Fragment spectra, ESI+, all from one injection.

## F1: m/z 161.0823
79.030 | 15 (C4H3N2+ (C4H6N2 lost));
93.045 | 25 (C5H5N2+ (C3H4N2 lost));
95.061 | 5 (C5H7N2+ (C3H2N2 lost));
96.045 | 5;
107.061 | 3 (C6H7N2+ (C2H2N2 lost));
119.061 | 6 (C7H7N2+ (CH2N2 lost));
120.056 | 69 (C6H6N3+ (C2H3N lost));
121.064 | 76 (C6H7N3+•);
134.072 | 15 (C7H8N3+ (HCN lost));
138.066 | 14;
161.082 | 100 (C8H9N4+ precursor)
Annotation?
The ion is C8H9N4+. Confidence 1.00. Retention time: 759 s.

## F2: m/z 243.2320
81.071 | 10 (C6H9+);
83.086 | 10 (C6H11+);
85.102 | 11 (C6H13+);
89.060 | 9;
95.086 | 8 (C7H11+);
97.102 | 9 (C7H13+);
103.076 | 41 (C5H11O2+);
117.091 | 24 (C6H13O2+);
131.107 | 8 (C7H15O2+);
135.117 | 8;
161.082 | 16;
202.109 | 16;
220.119 | 11;
243.232 | 100 (C15H31O2+ precursor)
What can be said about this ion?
C15H31O2+; most likely C15H30O2 as [M+H]+. No structure assigned. Confidence 0.97. Retention time: 692 s.
Ranked candidates for C15H30O2 [M+H]+: Methyl tetradecanoate, CCCCCCCCCCCCCC(=O)OC 0.13; none of these 0.87

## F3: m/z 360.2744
81.070 | 30 (C6H9+);
95.086 | 54 (C7H11+);
107.086 | 30 (C8H11+);
109.102 | 64 (C8H13+);
121.101 | 33;
123.117 | 35;
135.117 | 35;
139.075 | 35 (C8H11O2+);
223.206 | 61 (C15H27O+);
251.201 | 77 (C16H27O2+);
261.185 | 72 (C17H25O2+ (C2H13NO3 lost));
279.195 | 67 (C17H27O3+ (C2H11NO2 lost));
297.206 | 100 (C17H29O4+ (C2H9NO lost));
311.221 | 40
Best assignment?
C19H38NO5+; most likely C19H34O5 as [M+NH4]+. No structure assigned. Confidence 0.94. Retention time: 633 s.

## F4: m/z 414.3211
81.070 | 32 (C6H9+);
95.086 | 75 (C7H11+);
107.086 | 34 (C8H11+);
109.101 | 100 (C8H13+);
121.101 | 42;
123.081 | 42;
123.117 | 56;
135.117 | 33;
137.132 | 32 (C10H17+);
149.133 | 28 (C11H17+);
319.263 | 37;
329.247 | 34;
347.258 | 98;
365.269 | 36 (C22H37O4+ (CH7NO lost))
What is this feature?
C23H44NO5+; most likely C23H40O5 as [M+NH4]+. No structure assigned. Confidence 0.99. Retention time: 640 s.

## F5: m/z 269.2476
81.071 | 69 (C6H9+);
83.086 | 65 (C6H11+);
93.070 | 43 (C7H9+);
95.086 | 61 (C7H11+);
97.102 | 62 (C7H13+);
107.086 | 51 (C8H11+);
109.102 | 52 (C8H13+);
121.102 | 78;
123.117 | 34;
135.117 | 88;
149.133 | 60;
163.148 | 35;
219.211 | 100 (C16H27+ (CH6O2 lost));
237.221 | 62 (C16H29O+ (CH4O lost))
Which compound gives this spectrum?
The ion is C17H33O2+. Confidence 1.00. Retention time: 694 s.
Ranked candidates for C17H34O3 [M+H-H2O]+: methyl 7-hydroxyhexadecanoate, CCCCCCCCCC(O)CCCCCC(=O)OC 0.07; methyl 10-hydroxyhexadecanoate, CCCCCCC(O)CCCCCCCCC(=O)OC 0.07; methyl 8-hydroxyhexadecanoate, CCCCCCCCC(O)CCCCCCC(=O)OC 0.06; methyl 6-hydroxyhexadecanoate, CCCCCCCCCCC(O)CCCCC(=O)OC 0.05; methyl 9-hydroxyhexadecanoate, CCCCCCCC(O)CCCCCCCC(=O)OC 0.03; none of these 0.72

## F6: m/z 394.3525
85.102 | 14 (C6H13+);
89.060 | 100;
107.071 | 4 (C4H11O3+);
133.086 | 42;
151.096 | 7 (C6H15O4+);
177.112 | 9;
195.123 | 40 (C8H19O5+);
377.326 | 33 (C21H45O5+ (NH3 lost))
Best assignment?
C21H48NO5+; most likely C21H44O5 as [M+NH4]+. No structure assigned. Likely class: Organooxygen compounds. Confidence 0.94. Retention time: 666 s.
Ranked candidates for C21H44O5 [M+NH4]+: 2-[2-[2-(2-tridecoxyethoxy)ethoxy]ethoxy]ethanol, CCCCCCCCCCCCCOCCOCCOCCOCCO 0.13; 2-[2-[2-(2-tridecan-7-yloxyethoxy)ethoxy]ethoxy]ethanol, CCCCCCC(CCCCCC)OCCOCCOCCOCCO 0.06; CCCCCCCCCCCC(C)OCCOCCOCCOCCO (in silico) 0.04; none of these 0.77

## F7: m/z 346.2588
81.070 | 32 (C6H9+);
95.086 | 48 (C7H11+);
109.101 | 47 (C8H13+);
123.117 | 32;
135.117 | 31;
187.148 | 28 (C14H19+);
209.190 | 55 (C14H25O+);
219.174 | 28 (C15H23O+);
229.159 | 38 (C16H21O+);
237.185 | 53 (C15H25O2+);
247.169 | 100 (C16H23O2+ (C2H13NO3 lost));
265.180 | 99;
283.190 | 88;
297.206 | 42
Identity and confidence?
C18H36NO5+; most likely C18H32O5 as [M+NH4]+. No structure assigned. Confidence 0.94. Retention time: 619 s.

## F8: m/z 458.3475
81.070 | 44 (C6H9+);
83.086 | 35 (C6H11+);
95.086 | 80 (C7H11+);
107.086 | 49 (C8H11+);
109.102 | 100 (C8H13+);
121.101 | 46;
123.081 | 36;
123.117 | 58;
135.117 | 39;
149.133 | 37 (C11H17+);
331.263 | 77;
359.258 | 46 (C23H35O3+ (C2H13NO3 lost));
363.289 | 45;
391.281 | 68
What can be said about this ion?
C25H48NO6+; most likely C25H44O6 as [M+NH4]+. No structure assigned. Confidence 0.96. Retention time: 648 s.

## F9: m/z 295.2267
81.070 | 44 (C6H9+);
83.086 | 36 (C6H11+);
95.086 | 71 (C7H11+);
107.086 | 48 (C8H11+);
109.102 | 100 (C8H13+);
111.081 | 63 (C7H11O+);
121.101 | 50;
123.117 | 40;
135.117 | 37;
137.096 | 53;
149.133 | 41 (C11H17+);
151.112 | 49 (C10H15O+);
277.216 | 64 (C18H29O2+ (H2O lost));
295.227 | 41 (C18H31O3+ precursor)
What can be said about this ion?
The ion is C18H31O3+. Confidence 1.00. Retention time: 635 s.

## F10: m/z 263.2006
81.071 | 48 (C6H9+);
95.086 | 88 (C7H11+);
107.086 | 56 (C8H11+);
109.102 | 76 (C8H13+);
121.101 | 56;
123.081 | 39;
123.117 | 46;
133.101 | 37;
135.117 | 38;
137.096 | 46;
147.117 | 34 (C11H15+);
227.179 | 34 (C17H23+ (2 H2O lost));
245.190 | 74 (C17H25O+ (H2O lost));
263.201 | 100 (C17H27O2+ precursor)
What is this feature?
The ion is C17H27O2+. Confidence 1.00. Retention time: 630 s.

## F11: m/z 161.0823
79.030 | 19 (C4H3N2+ (C4H6N2 lost));
93.045 | 22 (C5H5N2+ (C3H4N2 lost));
95.061 | 3 (C5H7N2+ (C3H2N2 lost));
96.045 | 5;
107.061 | 3 (C6H7N2+ (C2H2N2 lost));
119.061 | 4 (C7H7N2+ (CH2N2 lost));
120.056 | 77 (C6H6N3+ (C2H3N lost));
121.064 | 76 (C6H7N3+•);
134.072 | 15 (C7H8N3+ (HCN lost));
138.066 | 16;
161.082 | 100 (C8H9N4+ precursor)
Identity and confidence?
The ion is C8H9N4+. Confidence 1.00. Retention time: 707 s.

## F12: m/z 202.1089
79.030 | 17 (C4H3N2+);
93.045 | 16 (C5H5N2+);
120.056 | 25 (C6H6N3+ (C4H6N2 lost));
121.064 | 7;
134.071 | 7 (C7H8N3+ (C3H4N2 lost));
161.082 | 100 (C8H9N4+ (C2H3N lost));
162.090 | 4;
175.098 | 6 (C9H11N4+ (HCN lost));
179.093 | 19;
202.109 | 42 (C10H12N5+ precursor)
Annotation?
The ion is C10H12N5+. Confidence 0.99. Retention time: 763 s.

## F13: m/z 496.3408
86.097 | 19 (C5H12N+);
95.086 | 4 (C7H11+);
104.107 | 83 (C5H14NO+);
109.101 | 4 (C8H13+);
123.081 | 5;
125.000 | 8 (C2H6O4P+);
184.073 | 100 (C5H15NO4P+);
478.330 | 8 (C24H49NO6P+ (H2O lost));
496.340 | 17 (C24H51NO7P+ precursor)
Best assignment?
[M+H]+ of LPC 16:0, C24H50NO7P (rule-based lipid annotation). Retention time: 615 s.

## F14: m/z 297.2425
81.070 | 28 (C6H9+);
95.086 | 54 (C7H11+);
107.086 | 26 (C8H11+);
109.102 | 73 (C8H13+);
121.101 | 35;
123.117 | 46;
135.117 | 28;
137.096 | 32;
137.133 | 19 (C10H17+);
149.133 | 35 (C11H17+);
163.148 | 18 (C12H19+);
243.211 | 19 (C18H27+ (3 H2O lost));
261.221 | 20 (C18H29O+ (2 H2O lost));
279.232 | 100 (C18H31O2+ (H2O lost))
Which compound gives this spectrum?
The ion is C18H33O3+. Confidence 1.00. Retention time: 618 s.

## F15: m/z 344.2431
81.070 | 13 (C6H9+);
95.086 | 43 (C7H11+);
97.065 | 19 (C6H9O+);
99.044 | 24 (C5H7O2+);
107.086 | 15 (C8H11+);
109.102 | 100 (C8H13+);
121.101 | 18;
123.081 | 17;
123.117 | 20;
127.112 | 16 (C8H15O+);
137.096 | 20;
155.107 | 14 (C9H15O2+);
277.216 | 13;
295.227 | 61
What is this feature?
The ion is C18H34NO5+. Confidence 0.99. Retention time: 608 s.

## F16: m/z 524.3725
86.097 | 18 (C5H12N+);
102.055 | 4 (C4H8NO2+);
104.107 | 83 (C5H14NO+);
125.000 | 8 (C2H6O4P+);
184.073 | 100 (C5H15NO4P+);
506.361 | 8 (C26H53NO6P+ (H2O lost));
524.371 | 20 (C26H55NO7P+ precursor)
What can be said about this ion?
Fragments are those of a lysophosphatidylcholine. Mass fits LPC 18:0, C26H54NO7P, as [M+H]+. Branching and the place of the chain on the backbone are not determined. Retention time: 783 s.

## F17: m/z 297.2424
81.071 | 26 (C6H9+);
83.086 | 16 (C6H11+);
85.065 | 35 (C5H9O+);
95.086 | 50 (C7H11+);
107.086 | 30 (C8H11+);
109.102 | 100 (C8H13+);
121.101 | 28;
123.117 | 30;
125.096 | 20;
149.133 | 33 (C11H17+);
163.148 | 32 (C12H19+);
189.164 | 24;
229.195 | 17 (C17H25+ (CH8O3 lost));
265.216 | 20 (C17H29O2+ (CH4O lost))
Identity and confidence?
The ion is C18H33O3+. Confidence 1.00. Retention time: 648 s.

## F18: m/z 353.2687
81.070 | 25 (C6H9+);
83.086 | 17 (C6H11+);
95.086 | 100 (C7H11+);
107.086 | 22 (C8H11+);
109.102 | 48 (C8H13+);
111.044 | 29 (C6H7O2+);
121.101 | 26;
123.117 | 19;
135.117 | 28;
137.133 | 14 (C10H17+);
177.164 | 22 (C13H21+);
209.154 | 23 (C13H21O2+);
303.232 | 53;
321.242 | 41
Identity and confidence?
The ion is C21H37O4+. Confidence 0.99. Retention time: 646 s.

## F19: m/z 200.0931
77.014 | 4 (C4HN2+);
81.045 | 6 (C4H5N2+);
105.045 | 7 (C6H5N2+ (C4H5N3 lost));
109.040 | 33;
118.040 | 60 (C6H4N3+ (C4H6N2 lost));
120.056 | 6 (C6H6N3+ (C4H4N2 lost));
132.056 | 16 (C7H6N3+ (C3H4N2 lost));
133.064 | 30 (C7H7N3+•);
136.051 | 95;
146.071 | 6 (C8H8N3+ (C2H2N2 lost));
159.067 | 81 (C8H7N4+ (C2H3N lost));
160.074 | 100 (C8H8N4+•);
173.082 | 14 (C9H9N4+ (HCN lost));
200.093 | 84 (C10H10N5+ precursor)
Annotation?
The ion is C10H10N5+. Confidence 0.93. Retention time: 698 s.

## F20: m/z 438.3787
81.071 | 5 (C6H9+);
83.086 | 5 (C6H11+);
85.102 | 14 (C6H13+);
89.060 | 100;
95.086 | 8 (C7H11+);
97.102 | 7 (C7H13+);
109.101 | 11 (C8H13+);
121.102 | 5;
123.081 | 5;
133.086 | 61;
151.097 | 5 (C6H15O4+);
177.112 | 12;
239.149 | 23 (C10H23O6+);
421.353 | 20 (C23H49O6+ (NH3 lost))
Annotation?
C23H52NO6+; most likely C23H48O6 as [M+NH4]+. No structure assigned. Likely class: Organooxygen compounds. Confidence 0.95. Retention time: 666 s.
Ranked candidates for C23H48O6 [M+NH4]+: 2-[2-[2-[2-(2-tridecoxyethoxy)ethoxy]ethoxy]ethoxy]ethanol, CCCCCCCCCCCCCOCCOCCOCCOCCOCCO 0.30; none of these 0.70

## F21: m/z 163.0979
81.045 | 29 (C4H5N2+ (C4H6N2 lost));
82.053 | 33;
95.061 | 10 (C5H7N2+ (C3H4N2 lost));
97.077 | 18 (C5H9N2+ (C3H2N2 lost));
121.076 | 4 (C7H9N2+ (CH2N2 lost));
122.072 | 100 (C6H8N3+ (C2H3N lost));
123.079 | 30;
136.087 | 51 (C7H10N3+ (HCN lost));
140.082 | 14;
163.098 | 89 (C8H11N4+ precursor)
What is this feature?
The ion is C8H11N4+. Confidence 1.00. Retention time: 695 s.

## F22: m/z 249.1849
81.070 | 38 (C6H9+);
93.070 | 30 (C7H9+);
95.086 | 63 (C7H11+);
107.086 | 54 (C8H11+);
109.102 | 75 (C8H13+);
121.101 | 48;
123.081 | 42;
123.117 | 32;
133.101 | 35;
135.117 | 37;
137.096 | 39;
203.180 | 33 (C15H23+ (CH2O2 lost));
221.190 | 38 (C15H25O+ (CO lost));
249.185 | 100 (C16H25O2+ precursor)
What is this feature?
The ion is C16H25O2+. Confidence 1.00. Retention time: 622 s.

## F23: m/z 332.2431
81.070 | 42 (C6H9+);
95.086 | 71 (C7H11+);
107.086 | 36 (C8H11+);
109.102 | 89 (C8H13+);
121.101 | 34;
123.117 | 45;
195.174 | 38 (C13H23O+);
205.159 | 41 (C14H21O+);
215.143 | 34 (C15H19O+);
223.169 | 75 (C14H23O2+);
233.154 | 78 (C15H21O2+ (C2H13NO3 lost));
251.164 | 82 (C15H23O3+ (C2H11NO2 lost));
269.175 | 100 (C15H25O4+ (C2H9NO lost));
283.190 | 47 (C16H27O4+ (CH7NO lost))
Which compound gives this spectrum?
C17H34NO5+; most likely C17H30O5 as [M+NH4]+. No structure assigned. Confidence 0.96. Retention time: 611 s.

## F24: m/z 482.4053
85.102 | 13 (C6H13+);
89.060 | 100;
97.102 | 5 (C7H13+);
109.102 | 4 (C8H13+);
133.086 | 56;
177.112 | 17;
271.263 | 8;
283.175 | 16 (C12H27O7+);
465.379 | 19 (C25H53O7+ (NH3 lost))
Which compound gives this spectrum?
C25H56NO7+; most likely C25H52O7 as [M+NH4]+. No structure assigned. Likely class: Organooxygen compounds. Confidence 0.98. Retention time: 665 s.
Ranked candidates for C25H52O7 [M+NH4]+: CCCCCCCCCCCCCOCCOCCOCCOCCOCCOCCO 0.30; CC(C)CCCCCCCCCCOCCOCCOCCOCCOCCOCCO 0.09; none of these 0.61

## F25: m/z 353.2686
81.070 | 26 (C6H9+);
83.086 | 27 (C6H11+);
95.086 | 56 (C7H11+);
107.086 | 35 (C8H11+);
109.102 | 100 (C8H13+);
119.086 | 19 (C9H11+);
121.101 | 38;
123.081 | 25;
123.117 | 52;
125.096 | 24;
133.101 | 18;
135.117 | 26;
137.096 | 19;
149.133 | 31 (C11H17+)
Annotation?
The ion is C21H37O4+. Confidence 1.00. Retention time: 616 s.

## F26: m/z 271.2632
81.070 | 29 (C6H9+);
83.086 | 37 (C6H11+);
85.065 | 11 (C5H9O+);
85.102 | 25 (C6H13+);
95.086 | 49 (C7H11+);
97.102 | 31 (C7H13+);
107.086 | 12 (C8H11+);
109.102 | 56 (C8H13+);
111.117 | 16 (C8H15+);
121.102 | 13;
123.081 | 11;
123.117 | 49;
137.132 | 21 (C10H17+);
271.264 | 100 (C17H35O2+ precursor)
Annotation?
C17H35O2+; most likely C17H34O2 as [M+H]+. No structure assigned. Confidence 0.91. Retention time: 698 s.

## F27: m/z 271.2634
81.070 | 6 (C6H9+);
83.086 | 13 (C6H11+);
85.102 | 8 (C6H13+);
95.086 | 8 (C7H11+);
97.102 | 10 (C7H13+);
103.076 | 29 (C5H11O2+);
107.086 | 6 (C8H11+);
109.101 | 9 (C8H13+);
117.091 | 14 (C6H13O2+);
121.101 | 5;
123.117 | 6;
125.096 | 6;
135.117 | 6;
271.263 | 100 (C17H35O2+ precursor)
Which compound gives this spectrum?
C17H35O2+; most likely C17H34O2 as [M+H]+. No structure assigned. Confidence 0.98. Retention time: 720 s.

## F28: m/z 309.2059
95.086 | 59 (C7H11+);
107.086 | 35 (C8H11+);
109.102 | 62 (C8H13+);
115.039 | 100 (C5H7O3+);
121.101 | 48;
123.044 | 41 (C7H7O2+);
133.101 | 42;
137.060 | 48 (C8H9O2+);
165.055 | 42 (C9H9O3+);
179.107 | 33 (C11H15O2+);
193.122 | 95 (C12H17O2+);
221.117 | 59 (C13H17O3+ (C5H12O lost));
249.185 | 34 (C16H25O2+ (C2H4O2 lost));
281.211 | 56 (C17H29O3+ (CO lost))
Identity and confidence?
The ion is C18H29O4+. Confidence 0.97. Retention time: 639 s.

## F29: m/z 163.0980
81.045 | 29 (C4H5N2+ (C4H6N2 lost));
82.053 | 36;
95.061 | 12 (C5H7N2+ (C3H4N2 lost));
97.077 | 17 (C5H9N2+ (C3H2N2 lost));
121.076 | 5 (C7H9N2+ (CH2N2 lost));
122.072 | 100 (C6H8N3+ (C2H3N lost));
123.079 | 33;
136.087 | 53 (C7H10N3+ (HCN lost));
140.082 | 15;
163.098 | 100 (C8H11N4+ precursor)
Identity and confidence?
The ion is C8H11N4+. Confidence 1.00. Retention time: 776 s.

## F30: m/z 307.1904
81.070 | 36 (C6H9+);
95.086 | 68 (C7H11+);
97.065 | 28 (C6H9O+);
105.070 | 29 (C8H9+);
107.086 | 33 (C8H11+);
109.102 | 82 (C8H13+);
119.086 | 26 (C9H11+);
121.101 | 38;
123.081 | 33;
123.117 | 38;
149.096 | 27 (C10H13O+);
191.107 | 85 (C12H15O2+);
205.122 | 26 (C13H17O2+);
247.169 | 100 (C16H23O2+ (C2H4O2 lost))
What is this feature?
The ion is C18H27O4+. Confidence 1.00. Retention time: 611 s.

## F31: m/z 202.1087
79.030 | 14 (C4H3N2+);
93.045 | 11 (C5H5N2+);
120.056 | 21 (C6H6N3+ (C4H6N2 lost));
121.064 | 8;
134.071 | 7 (C7H8N3+ (C3H4N2 lost));
161.082 | 100 (C8H9N4+ (C2H3N lost));
175.098 | 4 (C9H11N4+ (HCN lost));
179.093 | 16;
202.109 | 38 (C10H12N5+ precursor)
Which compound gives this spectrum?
The ion is C10H12N5+. Confidence 0.99. Retention time: 697 s.

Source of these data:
Source given for the study: environmental samples
Mass spectrometer: Q Exactive
Sample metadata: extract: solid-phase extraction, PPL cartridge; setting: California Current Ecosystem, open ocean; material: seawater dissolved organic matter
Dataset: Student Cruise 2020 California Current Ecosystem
